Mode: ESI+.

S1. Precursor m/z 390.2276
(105.0709,21) = C8H9+
(107.0497,36) = C7H7O+
(121.0656,14) = C8H9O+
(133.0652,100) = C9H9O+
(145.0661,14) = C10H9O+
(147.0807,38) = C10H11O+
(163.0757,37) = C10H11O2+
(173.0821,18) = C8H13O4+
(181.0864,30) = C10H13O3+
(373.1871,30)
ID: The ion is C22H32NO5+. Observed at 10.6 min.

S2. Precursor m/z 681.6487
(100.1127,5) = C6H14N+
(364.3586,8) = C24H46NO+
(381.3838,37) = C24H49N2O+
(645.6272,100) = C42H81N2O2+ loss of 2 H2O
(663.6354,27)
(681.6492,46) = C42H85N2O4+ precursor
ID: Ion C42H85N2O4+, likely [M+H]+ of C42H84N2O4; structure open. Class: Fatty Acyls. Observed at 10.7 min.
Candidates for C42H84N2O4 [M+H]+, with the chance of each: 46% CCCCCCC(O)CCCCCCCCCCC(=O)NCCCCCCNC(=O)CCCCCCCCCCC(O)CCCCCC; 5% CCCCCCCCC(O)CCCCCCCCC(=O)NCCCCCCNC(=O)CCCCCCCCC(O)CCCCCCCC; 49% none of these

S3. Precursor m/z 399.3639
(79.0546,4) = C6H7+
(81.0700,6) = C6H9+
(95.0862,3) = C7H11+
(97.0650,48) = C6H9O+
(109.0650,55) = C7H9O+
(123.0811,6) = C8H11O+
(159.1171,4) = C12H15+
(255.2092,3) = C19H27+
(381.3492,14) = C28H45+ loss of H2O
(399.3616,100) = C28H47O+ precursor
ID: The ion is C28H47O+. Observed at 10.6 min.

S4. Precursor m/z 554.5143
(60.0443,9) = C2H6NO+
(80.0490,10) = C5H6N+
(256.2588,10)
(262.2537,23) = C18H32N+
(280.2664,14) = C18H34NO+
(298.2805,6)
(316.2802,10)
(518.4974,10) = C34H64NO2+ loss of 2 H2O
(536.5038,100) = C34H66NO3+ loss of H2O
(554.5106,92) = C34H68NO4+ precursor
ID: Ion C34H68NO4+, likely [M+H]+ of C34H67NO4; structure open. Observed at 10.7 min.

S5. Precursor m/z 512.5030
(95.0861,4)
(242.2460,14)
(252.2673,13) = C17H34N+
(270.2795,17) = C17H36NO+
(288.2912,4)
(476.4848,4)
(477.5184,4)
(494.4901,100) = C32H64NO2+ loss of H2O
(512.4993,29) = C32H66NO3+ precursor
ID: Ion C32H66NO3+, likely [M+H]+ of C32H65NO3; structure open. Class: Sphingolipids. Observed at 10.8 min.

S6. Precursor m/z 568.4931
(95.0833,24)
(296.2729,57)
(297.2435,48) = C18H33O3+
(299.2557,20)
(311.2574,72) = C19H35O3+
(533.4257,26)
(533.4572,100) = C34H61O4+ loss of H2O + NH3
(533.4965,18)
(550.5090,99)
(568.4990,24) = C34H66NO5+ precursor
ID: Head-group and chain ions give diacylglycerol: DG 15:1_16:1, C34H62O5, [M+NH4]+. Observed at 10.7 min.

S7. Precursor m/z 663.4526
(327.0783,10)
(383.1396,22) = C22H24O4P+
(439.2026,45) = C26H32O4P+
(495.2638,95) = C30H40O4P+
(496.2706,6)
(551.3264,100) = C34H48O4P+
(552.3317,28)
(607.3882,88) = C38H56O4P+ loss of C4H8
(608.3992,12)
(663.4503,72) = C42H64O4P+ precursor
ID: Putatively Tris(2,4-di-tert-butylphenyl)phosphate (C42H63O4P, [M+H]+): CC(C)(C)c1ccc(OP(=O)(Oc2ccc(C(C)(C)C)cc2C(C)(C)C)Oc2ccc(C(C)(C)C)cc2C(C)(C)C)c(C(C)(C)C)c1. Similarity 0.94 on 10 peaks. Observed at 10.8 min.

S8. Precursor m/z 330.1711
(91.0548,15) = C7H7+
(105.0697,63)
(107.0495,44) = C7H7O+
(115.0540,12) = C9H7+
(121.0645,34) = C8H9O+
(133.0649,100) = C9H9O+
(159.0786,17)
(163.0749,48) = C10H11O2+
(189.0888,18)
(330.1677,14) = C19H24NO4+ precursor
ID: C19H20O4, [M+NH4]+: 2,2`-{Methylenebis[(4,1-phenylene)oxymethylene]}bis(oxirane) or an isomer (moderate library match). c1cc(OCC2CO2)ccc1Cc1ccc(OCC2CO2)cc1. Observed at 10.6 min.

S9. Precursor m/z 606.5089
(95.0875,4)
(121.1004,5) = C9H13+
(163.1499,4) = C12H19+
(243.2098,16) = C18H27+
(261.2213,14) = C18H29O+
(311.2592,100) = C19H35O3+
(334.2365,6) = C20H32NO3+
(335.2576,40) = C21H35O3+
(571.4724,31) = C37H63O4+ loss of H2O + NH3
(589.4926,9)
ID: diacylglycerol; DG 16:1_18:3; C37H64O5; [M+NH4]+. Double-bond positions are not determined. Observed at 10.7 min.

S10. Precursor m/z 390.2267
(105.0710,25) = C8H9+
(107.0497,39) = C7H7O+
(121.0657,19) = C8H9O+
(133.0653,100) = C9H9O+
(145.0658,14) = C10H9O+
(147.0810,40) = C10H11O+
(163.0759,39) = C10H11O2+
(173.0807,17) = C8H13O4+
(181.0856,23) = C10H13O3+
(373.1862,37)
ID: The ion is C22H32NO5+. Observed at 10.7 min.

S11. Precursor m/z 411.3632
(55.0570,5)
(57.0727,3)
(69.0716,8) = C5H9+
(71.0873,3) = C5H11+
(81.0708,6) = C6H9+
(83.0868,37) = C6H11+
(97.0658,22) = C6H9O+
(97.1026,4) = C7H13+
(109.0655,20) = C7H9O+
(411.3613,100) = C29H47O+ precursor
ID: The ion is C29H47O+. Class: Steroids and steroid derivatives. Observed at 10.6 min.

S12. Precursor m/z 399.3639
(81.0710,7) = C6H9+
(95.0871,5) = C7H11+
(97.0658,49) = C6H9O+
(109.0658,58) = C7H9O+
(121.1030,4) = C9H13+
(123.0809,8) = C8H11O+
(159.1168,5) = C12H15+
(255.2108,4) = C19H27+
(381.3523,16) = C28H45+ loss of H2O
(399.3634,100) = C28H47O+ precursor
ID: The ion is C28H47O+. Observed at 10.6 min.

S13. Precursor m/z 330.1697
(91.0557,32) = C7H7+
(105.0704,67)
(107.0502,76) = C7H7O+
(115.0546,21) = C9H7+
(121.0654,35) = C8H9O+
(133.0652,100) = C9H9O+
(145.0655,19) = C10H9O+
(159.0835,20)
(163.0760,64) = C10H11O2+
(189.0930,21) = C12H13O2+
ID: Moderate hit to 2,2`-{Methylenebis[(4,1-phenylene)oxymethylene]}bis(oxirane), c1cc(OCC2CO2)ccc1Cc1ccc(OCC2CO2)cc1; C19H20O4 as [M+NH4]+. The formula is firmer than the structure. Observed at 10.7 min.

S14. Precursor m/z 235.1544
(41.0460,4)
(43.0267,9)
(45.0365,37)
(57.0735,16)
(73.0294,100) = C3H5O2+
(89.0631,21)
(101.0602,4) = C5H9O2+
(101.0997,7)
ID: Ion C11H23O5+, likely [M+H]+ of C11H22O5; structure open. Observed at 10.7 min.
Candidates for C11H22O5 [M+H]+, with the chance of each: 29% 2-[2-(2-butoxyethoxy)ethoxy]ethyl formate, CCCCOCCOCCOCCOC=O; 71% none of these

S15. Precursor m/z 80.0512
(50.0169,5)
(51.0247,10)
(53.0403,28) = C4H5+ loss of HCN
(78.0335,11)
(80.0496,100) = C5H6N+ precursor
ID: The ion is C5H6N+. Observed at 10.7 min.

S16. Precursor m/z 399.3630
(79.0554,5) = C6H7+
(81.0706,8) = C6H9+
(95.0864,6) = C7H11+
(97.0653,59) = C6H9O+
(109.0652,71) = C7H9O+
(123.0804,9) = C8H11O+
(159.1178,4) = C12H15+
(241.1947,4) = C18H25+
(381.3525,14) = C28H45+ loss of H2O
(399.3611,100) = C28H47O+ precursor
ID: The ion is C28H47O+. Observed at 10.6 min.

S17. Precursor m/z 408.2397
(105.0701,33) = C8H9+
(107.0486,60) = C7H7O+
(121.0632,18)
(133.0649,100) = C9H9O+
(145.0630,16)
(147.0767,22)
(149.0262,24)
(163.0736,13)
(181.0857,51) = C10H13O3+
(391.2100,8) = C22H31O6+ loss of NH3
ID: The ion is C22H34NO6+. Observed at 10.7 min.

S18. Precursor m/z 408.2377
(105.0697,13) = C8H9+
(107.0495,25) = C7H7O+
(119.0861,15) = C9H11+
(121.0677,12)
(133.0667,100) = C9H9O+
(135.0826,12)
(145.0658,15) = C10H9O+
(147.0804,24) = C10H11O+
(149.0235,14) = C8H5O3+
(181.0880,41) = C10H13O3+
ID: Ion C22H34NO6+, likely [M+NH4]+ of C22H30O6; structure open. Observed at 10.7 min.

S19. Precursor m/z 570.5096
(60.0475,5)
(262.2535,26) = C18H32N+
(263.2354,4) = C18H31O+
(272.2556,4)
(280.2658,22) = C18H34NO+
(298.2756,9) = C18H36NO2+
(516.4855,6)
(534.4921,24) = C34H64NO3+ loss of 2 H2O
(552.4969,100) = C34H66NO4+ loss of H2O
(570.5084,64) = C34H68NO5+ precursor
ID: The ion is C34H68NO5+. Observed at 10.6 min.

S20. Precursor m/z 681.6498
(100.1133,5) = C6H14N+
(364.3605,9) = C24H46NO+
(381.3858,37) = C24H49N2O+
(645.6283,100) = C42H81N2O2+ loss of 2 H2O
(663.6400,24) = C42H83N2O3+ loss of H2O
(681.6506,49) = C42H85N2O4+ precursor
ID: Ion C42H85N2O4+, likely [M+H]+ of C42H84N2O4; structure open. Observed at 10.6 min.
Candidates for C42H84N2O4 [M+H]+, with the chance of each: 46% CCCCCCC(O)CCCCCCCCCCC(=O)NCCCCCCNC(=O)CCCCCCCCCCC(O)CCCCCC; 5% CCCCCCCCC(O)CCCCCCCCC(=O)NCCCCCCNC(=O)CCCCCCCCC(O)CCCCCCCC; 49% none of these

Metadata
Source given for the study: unidentified soil organisms
Mass spectrometer: TripleTOF 5600
Method: positive mode, TripleTOF 5600
Material: soil
Title: Nitrogen deposition soil samples
Keywords: untargeted soil metabolomics
Repository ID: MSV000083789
